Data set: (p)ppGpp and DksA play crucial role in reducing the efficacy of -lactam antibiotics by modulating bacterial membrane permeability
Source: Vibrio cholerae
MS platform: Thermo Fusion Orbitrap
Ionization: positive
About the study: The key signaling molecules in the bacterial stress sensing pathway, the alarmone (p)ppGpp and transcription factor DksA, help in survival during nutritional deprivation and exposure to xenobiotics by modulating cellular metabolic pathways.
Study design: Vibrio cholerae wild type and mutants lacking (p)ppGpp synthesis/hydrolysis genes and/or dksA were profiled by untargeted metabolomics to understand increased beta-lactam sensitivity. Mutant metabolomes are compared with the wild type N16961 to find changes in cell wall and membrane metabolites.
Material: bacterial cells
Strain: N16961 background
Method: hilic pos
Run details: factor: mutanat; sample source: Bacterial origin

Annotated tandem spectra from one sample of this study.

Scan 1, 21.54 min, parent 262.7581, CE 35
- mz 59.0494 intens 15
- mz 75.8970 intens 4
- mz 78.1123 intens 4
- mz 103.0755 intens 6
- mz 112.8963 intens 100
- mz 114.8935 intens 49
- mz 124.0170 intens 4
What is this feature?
No confident match or formula.

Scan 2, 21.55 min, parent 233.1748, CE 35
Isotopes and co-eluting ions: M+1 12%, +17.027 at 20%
- mz 57.0337 intens 100 C3H5O+ loss of C9H20O3
- mz 59.0494 intens 85 C3H7O+ loss of C9H18O3
- mz 74.9027 intens 23
- mz 224.9005 intens 25
What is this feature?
The ion is C12H25O4+.

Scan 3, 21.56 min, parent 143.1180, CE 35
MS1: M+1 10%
- mz 53.9332 intens 18
- mz 84.0812 intens 29 C5H10N+ loss of C2H5NO
- mz 96.0813 intens 26 C6H10N+ loss of CH5NO
- mz 98.1140 intens 16
- mz 125.1074 intens 19 C7H13N2+ loss of H2O
- mz 143.1183 intens 100 precursor
What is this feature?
The ion is C7H15N2O+.
Candidates for C7H14N2O [M+H]+, with the chance of each: 1-(2,5-diazabicyclo[2.2.1]heptan-1-yl)ethanol, CC(O)C12CNC(CN1)C2 (0.09); OC12CNCC(CNC1)C2 (in silico) (0.07); N-(2,5-dimethylpiperidin-4-ylidene)hydroxylamine, CC1CC(=NO)C(C)CN1 (0.06); OCC1NCC2CNCC21 (0.06); none of these (0.72)

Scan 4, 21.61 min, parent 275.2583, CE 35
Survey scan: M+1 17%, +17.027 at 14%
- mz 57.0702 intens 29 C4H9+
- mz 59.0495 intens 100 C3H7O+
- mz 71.0859 intens 63 C5H11+
- mz 85.1016 intens 51 C6H13+ loss of C10H22O3
- mz 117.0915 intens 5 C6H13O2+ loss of C10H22O
Identity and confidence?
Likely formula C16H34O3 ([M+H]+, ion C16H35O3+).
Candidates for C16H34O3 [M+H]+, with the chance of each: 1-(1-decoxypropan-2-yloxy)propan-2-ol, CCCCCCCCCCOCC(C)OCC(C)O (0.11); CC(C)CCCC(C)CCOCC(C)OCC(C)O (in silico) (0.08); none of these (0.81)

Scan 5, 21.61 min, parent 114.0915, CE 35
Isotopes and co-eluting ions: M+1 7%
- mz 55.0182 intens 2 C3H3O+ loss of C3H9N
- mz 55.0546 intens 6 C4H7+ loss of C2H5NO
- mz 67.0547 intens 2 C5H7+ loss of CH5NO
- mz 69.0703 intens 13 C5H9+ loss of CH3NO
- mz 79.0547 intens 16 C6H7+ loss of H2O + NH3
- mz 86.0966 intens 2 C5H12N+ loss of CO
- mz 95.0497 intens 2
- mz 96.0812 intens 8 C6H10N+ loss of H2O
- mz 97.0650 intens 4 C6H9O+ loss of NH3
- mz 114.0919 intens 100 precursor
Which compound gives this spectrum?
The ion is C6H12NO+.

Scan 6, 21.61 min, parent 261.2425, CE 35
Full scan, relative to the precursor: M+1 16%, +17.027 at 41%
- mz 57.0703 intens 41 C4H9+
- mz 59.0495 intens 100 C3H7O+
- mz 71.0860 intens 26 C5H11+ loss of C10H22O3
- mz 85.1015 intens 21 C6H13+ loss of C9H20O3
- mz 91.0290 intens 5
- mz 103.0759 intens 40 C5H11O2+ loss of C10H22O
- mz 112.8963 intens 97
- mz 184.7842 intens 5
- mz 222.8394 intens 5
- mz 229.7627 intens 5
What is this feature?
Likely formula C15H32O3 ([M+H]+, ion C15H33O3+). Class: Organooxygen compounds.
Candidates for C15H32O3 [M+H]+, with the chance of each: 1-[2-(2-methoxyethoxy)ethoxy]decane, CCCCCCCCCCOCCOCCOC (0.45); none of these (0.55)

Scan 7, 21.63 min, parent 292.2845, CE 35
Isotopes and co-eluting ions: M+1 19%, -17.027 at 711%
- mz 57.0703 intens 41 C4H9+
- mz 59.0495 intens 100 C3H7O+
- mz 71.0860 intens 42 C5H11+
- mz 85.1016 intens 36 C6H13+
- mz 117.0916 intens 13 C6H13O2+ loss of C10H25NO
- mz 135.1021 intens 9 C6H15O3+ loss of C10H23N
What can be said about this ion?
Likely formula C16H34O3 ([M+NH4]+, ion C16H38NO3+).

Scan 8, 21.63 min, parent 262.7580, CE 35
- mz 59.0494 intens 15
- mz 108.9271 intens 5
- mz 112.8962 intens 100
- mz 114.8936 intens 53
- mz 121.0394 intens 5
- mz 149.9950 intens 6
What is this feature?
No confident match or formula.

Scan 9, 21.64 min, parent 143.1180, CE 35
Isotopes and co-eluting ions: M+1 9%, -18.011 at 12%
- mz 71.0605 intens 19 C3H7N2+ loss of C4H8O
- mz 84.0055 intens 14
- mz 84.0811 intens 26 C5H10N+ loss of C2H5NO
- mz 96.0810 intens 15 C6H10N+ loss of CH5NO
- mz 125.1077 intens 42 C7H13N2+ loss of H2O
- mz 136.0580 intens 16
- mz 143.1186 intens 100 precursor
What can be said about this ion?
Likely formula C7H14N2O ([M+H]+, ion C7H15N2O+).

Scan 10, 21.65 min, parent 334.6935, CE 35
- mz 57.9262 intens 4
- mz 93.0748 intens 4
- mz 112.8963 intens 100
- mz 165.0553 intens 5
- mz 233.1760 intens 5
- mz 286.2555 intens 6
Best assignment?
No annotation.

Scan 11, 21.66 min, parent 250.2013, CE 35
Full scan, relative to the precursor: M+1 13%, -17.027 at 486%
- mz 57.0339 intens 100 C3H5O+ loss of C9H23NO3
- mz 59.0495 intens 35 C3H7O+ loss of C9H21NO3
- mz 99.0810 intens 7 C6H11O+ loss of C6H17NO3
- mz 114.8933 intens 8
- mz 115.0755 intens 9 C6H11O2+ loss of C6H17NO2
- mz 157.1228 intens 9 C9H17O2+ loss of C3H11NO2
- mz 168.9126 intens 6
- mz 233.1761 intens 6 C12H25O4+ loss of NH3
- mz 236.8798 intens 6
What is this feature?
Ion formula probably C12H28NO4+.
Candidates for C12H24O4 [M+NH4]+, with the chance of each: C=CCOCC(C)OCC(C)OCC(C)O (0.31); 2-[2-(2-prop-2-enoxypropoxy)propoxy]propan-1-ol, C=CCOC(C)COC(C)COC(C)CO (0.05); none of these (0.64)

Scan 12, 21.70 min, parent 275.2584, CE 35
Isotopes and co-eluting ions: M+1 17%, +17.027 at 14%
- mz 57.0703 intens 31 C4H9+
- mz 59.0495 intens 100 C3H7O+
- mz 69.0701 intens 5 C5H9+
- mz 71.0860 intens 64 C5H11+
- mz 85.1017 intens 48 C6H13+ loss of C10H22O3
- mz 117.0914 intens 4 C6H13O2+ loss of C10H22O
What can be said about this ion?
Likely formula C16H34O3 ([M+H]+, ion C16H35O3+).
Candidates for C16H34O3 [M+H]+, with the chance of each: 1-(1-decoxypropan-2-yloxy)propan-2-ol, CCCCCCCCCCOCC(C)OCC(C)O (0.11); CC(C)CCCC(C)CCOCC(C)OCC(C)O (in silico) (0.08); none of these (0.81)

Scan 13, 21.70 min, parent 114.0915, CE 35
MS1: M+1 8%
- mz 55.0181 intens 2 C3H3O+ loss of C3H9N
- mz 55.0546 intens 7 C4H7+ loss of C2H5NO
- mz 67.0546 intens 3 C5H7+ loss of CH5NO
- mz 68.0497 intens 2 C4H6N+ loss of C2H6O
- mz 69.0703 intens 11 C5H9+ loss of CH3NO
- mz 79.0547 intens 15 C6H7+ loss of H2O + NH3
- mz 86.0965 intens 2 C5H12N+ loss of CO
- mz 96.0813 intens 7 C6H10N+ loss of H2O
- mz 97.0651 intens 3 C6H9O+ loss of NH3
- mz 114.0919 intens 100 precursor
Annotation?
The ion is C6H12NO+.

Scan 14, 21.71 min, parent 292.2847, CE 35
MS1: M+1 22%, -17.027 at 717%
- mz 57.0703 intens 49 C4H9+
- mz 59.0495 intens 100 C3H7O+
- mz 71.0860 intens 49 C5H11+
- mz 85.1017 intens 43 C6H13+
- mz 99.1172 intens 6 C7H15+ loss of C9H23NO3
- mz 117.0915 intens 13 C6H13O2+ loss of C10H25NO
- mz 135.1021 intens 9 C6H15O3+ loss of C10H23N
What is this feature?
Likely formula C16H34O3 ([M+NH4]+, ion C16H38NO3+).

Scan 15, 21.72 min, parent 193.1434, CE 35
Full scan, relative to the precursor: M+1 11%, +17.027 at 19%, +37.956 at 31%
- mz 57.9653 intens 5
- mz 59.0495 intens 100 C3H7O+ loss of C6H14O3
- mz 122.0173 intens 5
- mz 142.8510 intens 5
- mz 159.0366 intens 5
Best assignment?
The ion is C9H21O4+.

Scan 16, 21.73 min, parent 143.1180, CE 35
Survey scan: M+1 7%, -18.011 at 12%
- mz 59.0607 intens 23 C2H7N2+ loss of C5H8O
- mz 71.0607 intens 15 C3H7N2+ loss of C4H8O
- mz 96.0811 intens 16 C6H10N+ loss of CH5NO
- mz 101.9882 intens 14
- mz 125.1076 intens 37 C7H13N2+ loss of H2O
- mz 143.1184 intens 100 precursor
What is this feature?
Likely formula C7H14N2O ([M+H]+, ion C7H15N2O+).
Candidates for C7H14N2O [M+H]+, with the chance of each: OC1CNC2CNCC2C1 (in silico) (0.10); CN1C=NC(C)(CO)CC1 (in silico) (0.05); OCC1NCC2CNCC21 (0.04); none of these (0.81)

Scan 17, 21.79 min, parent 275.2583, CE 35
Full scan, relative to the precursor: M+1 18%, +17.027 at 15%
- mz 57.0703 intens 39 C4H9+
- mz 59.0495 intens 100 C3H7O+
- mz 69.0702 intens 5 C5H9+
- mz 71.0860 intens 75 C5H11+
- mz 83.0857 intens 5 C6H11+ loss of C10H24O3
- mz 85.1017 intens 65 C6H13+ loss of C10H22O3
- mz 117.0914 intens 10 C6H13O2+ loss of C10H22O
What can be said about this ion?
Likely formula C16H34O3 ([M+H]+, ion C16H35O3+).
Candidates for C16H34O3 [M+H]+, with the chance of each: 1-(1-decoxypropan-2-yloxy)propan-2-ol, CCCCCCCCCCOCC(C)OCC(C)O (0.11); CC(C)CCCC(C)CCOCC(C)OCC(C)O (in silico) (0.08); none of these (0.81)

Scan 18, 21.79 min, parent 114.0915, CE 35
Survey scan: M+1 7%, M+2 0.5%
- mz 55.0545 intens 4 C4H7+ loss of C2H5NO
- mz 67.0546 intens 2 C5H7+ loss of CH5NO
- mz 69.0703 intens 12 C5H9+ loss of CH3NO
- mz 71.0858 intens 2 C5H11+ loss of HNCO
- mz 72.0811 intens 2 C4H10N+ loss of C2H2O
- mz 79.0547 intens 13 C6H7+ loss of H2O + NH3
- mz 86.0968 intens 2 C5H12N+ loss of CO
- mz 96.0813 intens 6 C6H10N+ loss of H2O
- mz 97.0651 intens 2 C6H9O+ loss of NH3
- mz 114.0919 intens 100 precursor
Annotation?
The ion is C6H12NO+.

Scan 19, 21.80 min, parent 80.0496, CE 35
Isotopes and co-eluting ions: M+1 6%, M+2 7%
- mz 53.0390 intens 7 C4H5+ loss of HCN
- mz 56.0235 intens 1
- mz 60.9214 intens 2
- mz 80.0500 intens 100 precursor
Identity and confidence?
The ion is C5H6N+.

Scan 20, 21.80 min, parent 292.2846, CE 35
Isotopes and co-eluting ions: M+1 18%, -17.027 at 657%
- mz 57.0703 intens 42 C4H9+
- mz 59.0496 intens 100 C3H7O+
- mz 71.0860 intens 50 C5H11+
- mz 85.1017 intens 44 C6H13+
- mz 114.8930 intens 4
- mz 117.0917 intens 14 C6H13O2+ loss of C10H25NO
- mz 135.1021 intens 5 C6H15O3+ loss of C10H23N
What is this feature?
Likely formula C16H34O3 ([M+NH4]+, ion C16H38NO3+).
